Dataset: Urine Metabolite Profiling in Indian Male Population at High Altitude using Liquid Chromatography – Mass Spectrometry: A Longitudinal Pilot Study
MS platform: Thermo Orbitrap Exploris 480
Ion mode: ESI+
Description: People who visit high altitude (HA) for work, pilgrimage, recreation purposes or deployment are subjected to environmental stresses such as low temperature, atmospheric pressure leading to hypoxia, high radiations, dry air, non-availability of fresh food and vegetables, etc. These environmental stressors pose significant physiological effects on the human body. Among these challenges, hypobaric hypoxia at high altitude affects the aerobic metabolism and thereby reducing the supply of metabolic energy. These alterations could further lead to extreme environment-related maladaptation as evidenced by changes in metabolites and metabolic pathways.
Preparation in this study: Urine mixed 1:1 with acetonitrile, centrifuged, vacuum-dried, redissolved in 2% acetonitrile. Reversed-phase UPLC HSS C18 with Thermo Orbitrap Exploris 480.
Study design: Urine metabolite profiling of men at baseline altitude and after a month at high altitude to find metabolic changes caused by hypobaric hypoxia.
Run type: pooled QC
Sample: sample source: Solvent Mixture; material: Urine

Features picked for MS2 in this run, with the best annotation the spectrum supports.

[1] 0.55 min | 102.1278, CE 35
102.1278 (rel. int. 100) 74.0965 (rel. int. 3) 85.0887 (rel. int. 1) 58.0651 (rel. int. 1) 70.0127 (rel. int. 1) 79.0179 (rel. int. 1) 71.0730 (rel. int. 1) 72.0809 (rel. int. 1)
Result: The ion is C6H16N+. Confidence 0.99.
Peak assignments: m/z 58.0651 C3H8N+; m/z 72.0809 C4H10N+; m/z 74.0965 C4H12N+; m/z 102.1278 precursor

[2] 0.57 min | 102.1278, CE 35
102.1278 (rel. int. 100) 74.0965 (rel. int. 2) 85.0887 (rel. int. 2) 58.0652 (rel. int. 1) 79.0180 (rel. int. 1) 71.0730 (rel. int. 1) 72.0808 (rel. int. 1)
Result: The ion is C6H16N+. Confidence 0.99.
Peak assignments: m/z 58.0652 C3H8N+; m/z 72.0808 C4H10N+; m/z 74.0965 C4H12N+; m/z 102.1278 precursor

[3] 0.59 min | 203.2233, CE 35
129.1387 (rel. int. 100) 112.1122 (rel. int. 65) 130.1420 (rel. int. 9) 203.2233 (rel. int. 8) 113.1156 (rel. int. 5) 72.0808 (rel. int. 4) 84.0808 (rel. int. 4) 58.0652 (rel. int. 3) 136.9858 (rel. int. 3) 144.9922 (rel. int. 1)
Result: [M+H]+, C10H26N4, NCCCNCCCCNCCCN, Spermine [level 2].
Peak assignments: m/z 58.0652 C3H8N+; m/z 72.0808 C4H10N+; m/z 84.0808 C5H10N+; m/z 129.1387 C7H17N2+ (*CCCCNCCCN); m/z 203.2233 precursor

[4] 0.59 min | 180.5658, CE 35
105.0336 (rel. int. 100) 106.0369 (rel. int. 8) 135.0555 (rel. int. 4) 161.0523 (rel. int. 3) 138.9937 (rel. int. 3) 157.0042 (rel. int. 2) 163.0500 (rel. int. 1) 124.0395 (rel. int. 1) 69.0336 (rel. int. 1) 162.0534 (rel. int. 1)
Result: No annotation.

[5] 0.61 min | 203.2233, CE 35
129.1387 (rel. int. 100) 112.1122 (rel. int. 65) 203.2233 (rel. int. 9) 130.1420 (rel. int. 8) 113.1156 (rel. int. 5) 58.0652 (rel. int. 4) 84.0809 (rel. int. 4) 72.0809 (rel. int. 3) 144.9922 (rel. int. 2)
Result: [M+H]+, C10H26N4, NCCCNCCCCNCCCN, Spermine [level 2].
Peak assignments: m/z 58.0652 C3H8N+; m/z 72.0809 C4H10N+; m/z 84.0809 C5H10N+; m/z 129.1387 C7H17N2+ (*CCCCNCCCN); m/z 203.2233 precursor

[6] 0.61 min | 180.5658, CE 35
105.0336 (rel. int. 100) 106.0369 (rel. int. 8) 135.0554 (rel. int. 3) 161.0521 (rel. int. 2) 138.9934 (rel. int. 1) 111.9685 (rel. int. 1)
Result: Unknown.

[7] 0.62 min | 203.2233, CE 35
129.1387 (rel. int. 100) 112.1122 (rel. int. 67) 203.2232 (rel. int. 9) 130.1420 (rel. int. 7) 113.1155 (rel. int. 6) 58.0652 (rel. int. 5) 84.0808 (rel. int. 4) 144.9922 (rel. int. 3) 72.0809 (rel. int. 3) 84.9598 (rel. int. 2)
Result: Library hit: Spermine; C10H26N4; [M+H]+; NCCCNCCCCNCCCN. Isomers are not excluded.
Peak assignments: m/z 58.0652 C3H8N+; m/z 72.0809 C4H10N+; m/z 84.0808 C5H10N+; m/z 129.1387 C7H17N2+ (*CCCCNCCCN); m/z 203.2232 precursor

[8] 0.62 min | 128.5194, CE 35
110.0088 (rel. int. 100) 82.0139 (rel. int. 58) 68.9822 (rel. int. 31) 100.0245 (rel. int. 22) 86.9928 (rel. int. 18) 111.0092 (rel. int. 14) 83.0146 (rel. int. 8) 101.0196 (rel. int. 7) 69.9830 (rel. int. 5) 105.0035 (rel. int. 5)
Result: No annotation.

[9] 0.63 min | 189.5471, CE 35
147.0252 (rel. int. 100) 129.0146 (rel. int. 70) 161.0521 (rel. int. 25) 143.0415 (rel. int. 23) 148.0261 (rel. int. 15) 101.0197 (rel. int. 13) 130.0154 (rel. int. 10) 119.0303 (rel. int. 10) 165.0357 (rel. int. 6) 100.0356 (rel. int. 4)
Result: Unknown.

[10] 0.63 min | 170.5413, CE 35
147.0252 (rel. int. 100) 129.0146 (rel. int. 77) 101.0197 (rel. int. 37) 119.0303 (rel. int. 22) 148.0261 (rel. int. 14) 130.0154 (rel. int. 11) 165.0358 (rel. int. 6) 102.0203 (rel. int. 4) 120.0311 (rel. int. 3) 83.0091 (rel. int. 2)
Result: Not annotated.

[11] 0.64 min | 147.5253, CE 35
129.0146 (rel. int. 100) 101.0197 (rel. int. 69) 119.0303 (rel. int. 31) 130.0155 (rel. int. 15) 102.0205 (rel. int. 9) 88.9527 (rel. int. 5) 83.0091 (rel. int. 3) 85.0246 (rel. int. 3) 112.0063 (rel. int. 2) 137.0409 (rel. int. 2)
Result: No confident match or formula.

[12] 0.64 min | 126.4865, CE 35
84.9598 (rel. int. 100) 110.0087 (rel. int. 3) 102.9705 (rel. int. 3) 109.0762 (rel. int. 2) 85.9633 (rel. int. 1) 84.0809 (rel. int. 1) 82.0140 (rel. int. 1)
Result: Unknown.

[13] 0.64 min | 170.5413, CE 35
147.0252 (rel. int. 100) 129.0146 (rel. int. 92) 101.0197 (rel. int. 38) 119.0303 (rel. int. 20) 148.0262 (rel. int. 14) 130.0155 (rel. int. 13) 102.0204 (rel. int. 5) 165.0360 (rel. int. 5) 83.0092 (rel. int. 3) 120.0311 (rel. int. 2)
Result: Unassigned.

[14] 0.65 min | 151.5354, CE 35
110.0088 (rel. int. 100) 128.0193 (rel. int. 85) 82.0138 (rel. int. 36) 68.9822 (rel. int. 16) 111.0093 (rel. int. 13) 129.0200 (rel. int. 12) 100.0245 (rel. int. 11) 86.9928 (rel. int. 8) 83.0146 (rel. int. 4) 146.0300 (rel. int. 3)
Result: No confident match or formula.

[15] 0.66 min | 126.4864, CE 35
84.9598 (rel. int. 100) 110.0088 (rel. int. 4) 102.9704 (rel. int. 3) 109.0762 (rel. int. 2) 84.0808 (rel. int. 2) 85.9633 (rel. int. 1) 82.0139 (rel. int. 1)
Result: No confident match or formula.

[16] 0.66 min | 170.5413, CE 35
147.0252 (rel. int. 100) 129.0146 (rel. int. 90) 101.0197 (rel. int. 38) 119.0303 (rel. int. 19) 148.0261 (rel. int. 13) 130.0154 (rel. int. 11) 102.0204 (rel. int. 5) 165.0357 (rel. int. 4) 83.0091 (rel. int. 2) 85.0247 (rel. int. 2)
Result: No annotation.

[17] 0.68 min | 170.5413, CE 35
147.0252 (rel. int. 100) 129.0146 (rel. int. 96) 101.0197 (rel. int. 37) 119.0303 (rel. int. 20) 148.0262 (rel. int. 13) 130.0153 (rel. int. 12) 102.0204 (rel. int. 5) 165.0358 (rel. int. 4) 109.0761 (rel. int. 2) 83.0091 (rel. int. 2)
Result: Not annotated.

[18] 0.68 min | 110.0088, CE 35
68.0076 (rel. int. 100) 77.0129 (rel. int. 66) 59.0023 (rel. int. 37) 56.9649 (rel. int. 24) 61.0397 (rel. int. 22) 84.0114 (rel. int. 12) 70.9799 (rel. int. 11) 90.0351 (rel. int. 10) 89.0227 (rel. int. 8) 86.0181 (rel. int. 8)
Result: Unknown.

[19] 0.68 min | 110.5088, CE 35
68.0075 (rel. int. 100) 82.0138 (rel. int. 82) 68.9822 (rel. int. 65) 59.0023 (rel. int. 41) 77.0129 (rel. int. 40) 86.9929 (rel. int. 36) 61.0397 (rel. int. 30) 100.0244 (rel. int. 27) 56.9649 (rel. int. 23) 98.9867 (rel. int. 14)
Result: No confident match or formula.

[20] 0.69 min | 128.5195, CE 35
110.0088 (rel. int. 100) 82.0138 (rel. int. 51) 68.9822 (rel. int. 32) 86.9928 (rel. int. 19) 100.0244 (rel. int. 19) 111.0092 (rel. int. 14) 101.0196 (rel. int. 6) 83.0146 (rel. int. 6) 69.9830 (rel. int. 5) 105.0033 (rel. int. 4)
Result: No confident match or formula.

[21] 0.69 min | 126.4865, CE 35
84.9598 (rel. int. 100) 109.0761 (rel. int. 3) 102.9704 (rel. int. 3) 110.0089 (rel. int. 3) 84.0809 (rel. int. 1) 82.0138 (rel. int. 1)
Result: Unknown.

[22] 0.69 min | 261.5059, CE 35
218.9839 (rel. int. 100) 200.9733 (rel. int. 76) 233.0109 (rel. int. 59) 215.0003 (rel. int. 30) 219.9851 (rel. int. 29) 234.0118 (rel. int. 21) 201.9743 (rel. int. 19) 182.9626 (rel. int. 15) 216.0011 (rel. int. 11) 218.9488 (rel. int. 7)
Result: Not annotated.

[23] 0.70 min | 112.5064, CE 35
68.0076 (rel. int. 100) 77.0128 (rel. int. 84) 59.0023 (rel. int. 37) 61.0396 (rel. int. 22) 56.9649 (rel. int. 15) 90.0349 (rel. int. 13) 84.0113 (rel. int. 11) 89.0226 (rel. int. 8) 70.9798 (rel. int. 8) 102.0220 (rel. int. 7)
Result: Unknown.

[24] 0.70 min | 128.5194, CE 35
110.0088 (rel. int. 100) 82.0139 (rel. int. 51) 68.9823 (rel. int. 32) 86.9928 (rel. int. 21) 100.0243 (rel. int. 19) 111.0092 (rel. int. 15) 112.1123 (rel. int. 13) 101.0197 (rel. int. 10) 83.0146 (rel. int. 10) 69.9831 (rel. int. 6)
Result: No confident match or formula.

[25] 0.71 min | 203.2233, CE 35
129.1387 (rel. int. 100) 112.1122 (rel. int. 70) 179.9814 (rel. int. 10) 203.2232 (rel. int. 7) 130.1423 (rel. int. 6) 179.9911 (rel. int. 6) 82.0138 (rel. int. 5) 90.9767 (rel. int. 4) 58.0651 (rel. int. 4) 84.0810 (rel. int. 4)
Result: C10H26N4, seen as [M+H]+. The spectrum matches Spermine, NCCCNCCCCNCCCN (MSI level 2).
Peak assignments: m/z 58.0651 C3H8N+; m/z 84.0810 C5H10N+; m/z 129.1387 C7H17N2+ (*CCCCNCCCN); m/z 203.2232 precursor

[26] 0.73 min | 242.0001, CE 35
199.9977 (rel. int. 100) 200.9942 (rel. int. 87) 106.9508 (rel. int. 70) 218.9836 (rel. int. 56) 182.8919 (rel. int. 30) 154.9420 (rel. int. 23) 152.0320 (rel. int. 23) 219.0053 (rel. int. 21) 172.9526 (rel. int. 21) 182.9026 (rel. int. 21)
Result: Not annotated.

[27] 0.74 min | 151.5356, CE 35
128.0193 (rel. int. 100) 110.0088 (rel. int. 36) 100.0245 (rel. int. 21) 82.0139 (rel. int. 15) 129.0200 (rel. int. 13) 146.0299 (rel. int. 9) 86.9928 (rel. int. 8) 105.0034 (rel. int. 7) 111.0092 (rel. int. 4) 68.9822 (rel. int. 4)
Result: Not annotated.

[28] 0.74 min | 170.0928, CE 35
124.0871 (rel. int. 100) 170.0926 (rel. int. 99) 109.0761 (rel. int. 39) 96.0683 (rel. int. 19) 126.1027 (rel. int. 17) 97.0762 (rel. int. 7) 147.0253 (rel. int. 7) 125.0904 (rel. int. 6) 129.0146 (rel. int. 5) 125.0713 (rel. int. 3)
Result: Level 2: 3-methylhistidine | C7H11N3O2 | [M+H]+ | Cn1cncc1CC(N)C(=O)O The spectrum does not separate it from 1-Methyl-L-histidine (Cn1cnc(CC(N)C(=O)O)c1).
Peak assignments: m/z 97.0762 C5H9N2+; m/z 109.0761 C6H9N2+; m/z 124.0871 C6H10N3+; m/z 125.0713 C6H9N2O+; m/z 126.1027 C6H12N3+; m/z 170.0926 precursor

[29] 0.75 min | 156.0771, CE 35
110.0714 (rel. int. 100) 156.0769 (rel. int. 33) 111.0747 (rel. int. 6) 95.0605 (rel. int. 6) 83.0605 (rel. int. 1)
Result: [M+H]+ of C6H9N3O2: histidine, NC(Cc1c[nH]cn1)C(=O)O. Confidence 0.91.
Possible structures for C6H9N3O2 [M+H]+ (probability): histidine, NC(Cc1c[nH]cn1)C(=O)O (0.91); something else (0.09)
Peak assignments: m/z 95.0605 C5H7N2+; m/z 110.0714 C5H8N3+ histidine immonium; m/z 156.0769 precursor

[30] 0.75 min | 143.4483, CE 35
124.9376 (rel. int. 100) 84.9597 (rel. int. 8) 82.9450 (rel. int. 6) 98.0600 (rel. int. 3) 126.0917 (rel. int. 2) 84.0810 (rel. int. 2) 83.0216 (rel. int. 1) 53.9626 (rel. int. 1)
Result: Unknown.

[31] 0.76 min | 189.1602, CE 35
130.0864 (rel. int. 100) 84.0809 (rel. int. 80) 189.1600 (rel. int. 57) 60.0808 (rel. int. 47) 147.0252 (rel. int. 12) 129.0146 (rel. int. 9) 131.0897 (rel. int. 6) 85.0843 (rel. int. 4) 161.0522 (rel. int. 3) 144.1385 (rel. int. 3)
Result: [M+H]+, C9H20N2O2, C[N+](C)(C)CCCCC(N)C(=O)[O-], Nepsilon,nepsilon,nepsilon-trimethyllysine [level 2] Isomers are not excluded.
Peak assignments: m/z 60.0808 C3H10N+ protonated trimethylamine; m/z 84.0809 C5H10N+; m/z 130.0864 C6H12NO2+; m/z 144.1385 C8H18NO+; m/z 189.1600 precursor

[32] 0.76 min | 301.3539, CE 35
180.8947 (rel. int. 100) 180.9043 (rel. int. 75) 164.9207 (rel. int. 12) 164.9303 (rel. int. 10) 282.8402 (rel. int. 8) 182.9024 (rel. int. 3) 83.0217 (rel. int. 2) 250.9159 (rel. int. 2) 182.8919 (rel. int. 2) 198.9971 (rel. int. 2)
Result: Not annotated.

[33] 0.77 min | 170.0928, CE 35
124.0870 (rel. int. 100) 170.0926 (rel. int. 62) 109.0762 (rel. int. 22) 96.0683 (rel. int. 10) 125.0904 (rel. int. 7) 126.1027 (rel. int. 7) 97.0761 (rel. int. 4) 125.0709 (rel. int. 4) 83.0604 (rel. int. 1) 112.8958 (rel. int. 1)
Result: Neutral formula C7H11N3O2 ([M+H]+); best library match 1-Methyl-L-histidine, SMILES Cn1cnc(CC(N)C(=O)O)c1. Could also be 3-methylhistidine (Cn1cncc1CC(N)C(=O)O).
Peak assignments: m/z 83.0604 C4H7N2+; m/z 97.0761 C5H9N2+; m/z 109.0762 C6H9N2+; m/z 124.0870 C6H10N3+; m/z 125.0709 C6H9N2O+; m/z 170.0926 precursor

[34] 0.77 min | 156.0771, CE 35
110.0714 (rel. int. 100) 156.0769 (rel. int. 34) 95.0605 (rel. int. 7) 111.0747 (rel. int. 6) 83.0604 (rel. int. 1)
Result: [M+H]+ of C6H9N3O2: histidine, NC(Cc1c[nH]cn1)C(=O)O. Confidence 0.91.
Possible structures for C6H9N3O2 [M+H]+ (probability): histidine, NC(Cc1c[nH]cn1)C(=O)O (0.91); something else (0.09)
Peak assignments: m/z 95.0605 C5H7N2+; m/z 110.0714 C5H8N3+ histidine immonium; m/z 156.0769 precursor

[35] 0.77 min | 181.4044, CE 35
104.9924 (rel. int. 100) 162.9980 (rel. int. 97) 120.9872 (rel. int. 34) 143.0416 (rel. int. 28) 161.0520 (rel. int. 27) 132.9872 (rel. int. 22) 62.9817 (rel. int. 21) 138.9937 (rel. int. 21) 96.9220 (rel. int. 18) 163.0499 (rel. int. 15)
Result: No confident match or formula.

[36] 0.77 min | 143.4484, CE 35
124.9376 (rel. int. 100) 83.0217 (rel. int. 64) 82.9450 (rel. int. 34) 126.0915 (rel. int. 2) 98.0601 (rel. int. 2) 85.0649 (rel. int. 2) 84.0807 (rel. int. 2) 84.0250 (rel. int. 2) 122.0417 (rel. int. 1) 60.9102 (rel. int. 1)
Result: Unassigned.

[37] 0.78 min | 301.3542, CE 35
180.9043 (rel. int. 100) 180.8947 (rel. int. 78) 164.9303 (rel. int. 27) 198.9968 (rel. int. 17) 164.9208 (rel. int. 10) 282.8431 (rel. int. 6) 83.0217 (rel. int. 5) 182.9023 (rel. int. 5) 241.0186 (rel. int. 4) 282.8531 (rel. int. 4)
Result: Unknown.

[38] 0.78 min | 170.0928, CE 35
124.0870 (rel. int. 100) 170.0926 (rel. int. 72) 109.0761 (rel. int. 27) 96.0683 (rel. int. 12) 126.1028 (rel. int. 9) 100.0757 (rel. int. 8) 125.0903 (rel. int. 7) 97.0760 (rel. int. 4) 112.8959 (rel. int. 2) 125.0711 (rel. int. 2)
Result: Level 2: 1-Methyl-L-histidine | C7H11N3O2 | [M+H]+ | Cn1cnc(CC(N)C(=O)O)c1 The isomer 3-methylhistidine (Cn1cncc1CC(N)C(=O)O) fits about as well.
Peak assignments: m/z 97.0760 C5H9N2+; m/z 109.0761 C6H9N2+; m/z 124.0870 C6H10N3+; m/z 125.0711 C6H9N2O+; m/z 170.0926 precursor
